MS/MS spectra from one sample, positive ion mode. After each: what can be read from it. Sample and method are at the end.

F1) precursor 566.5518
548.540: 100 <C36H70NO2+ (H2O lost)>; 282.279: 91 <C18H36NO+>; 284.295: 57 <C18H38NO+>; 264.269: 54 <C18H34N+>; 310.312: 40 <C20H40NO+>; 549.547: 36; 300.290: 34 <C18H38NO2+>; 309.298: 26; 308.294: 26; 296.295: 22 <C19H38NO+>; 566.550: 19 <C36H72NO3+ (precursor)>; 564.611: 16; 530.531: 16 <C36H68NO+ (2 H2O lost)>; 283.281: 15
Annotation: [M+H]+ of Cer 18:1;O2/18:0, C36H71NO3 (rule-based lipid annotation). Elutes at 666 s.

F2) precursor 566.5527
548.541: 100 <C36H70NO2+ (H2O lost)>; 282.280: 99 <C18H36NO+>; 264.270: 68 <C18H34N+>; 284.294: 54; 300.292: 46 <C18H38NO2+>; 549.543: 44; 309.298: 39; 310.309: 33; 283.284: 22; 308.296: 21 <C20H38NO+>; 265.271: 17; 566.555: 17 <C36H72NO3+ (precursor)>; 312.327: 16 <C20H42NO+>; 280.262: 16
Annotation: Lipid: Cer 18:1;O2/18:0 (C36H71NO3, [M+H]+). Elutes at 667 s.

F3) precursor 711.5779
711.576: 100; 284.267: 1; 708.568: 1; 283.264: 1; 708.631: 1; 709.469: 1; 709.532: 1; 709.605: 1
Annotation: Not annotated. Elutes at 675 s.

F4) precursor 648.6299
264.269: 100 <C18H34N+>; 282.281: 21 <C18H36NO+>; 265.273: 19; 252.269: 10 <C17H34N+>; 630.619: 9 <C42H80NO2+ (H2O lost)>; 631.624: 4; 236.239: 3; 648.628: 3 <C42H82NO3+ (precursor)>; 283.283: 3; 612.611: 2
Annotation: Lipid: Cer 18:1;O2/24:1 (C42H81NO3, [M+H]+). Elutes at 677 s.

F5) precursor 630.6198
264.269: 100 <C18H34N+>; 265.274: 24; 614.586: 21 <C41H76NO2+ (CH4 lost)>; 282.281: 13 <C18H36NO+>; 236.238: 11 <C16H30N+>; 630.611: 9; 615.592: 9; 628.558: 8; 252.269: 8 <C17H34N+>; 299.064: 7; 613.525: 6; 267.004: 6; 357.066: 5; 627.531: 5
Annotation: Head-group and chain ions give ceramide: Cer 18:1;O2/24:1, C42H81NO3, [M+H-H2O]+. Elutes at 681 s.

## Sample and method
Sample origin: Homo sapiens
MS platform: maXis
Time: time point 1
Extract: methanol
Treatment: before tooth brushing
Material: saliva
Title: SEED - Saliva Metabolomics
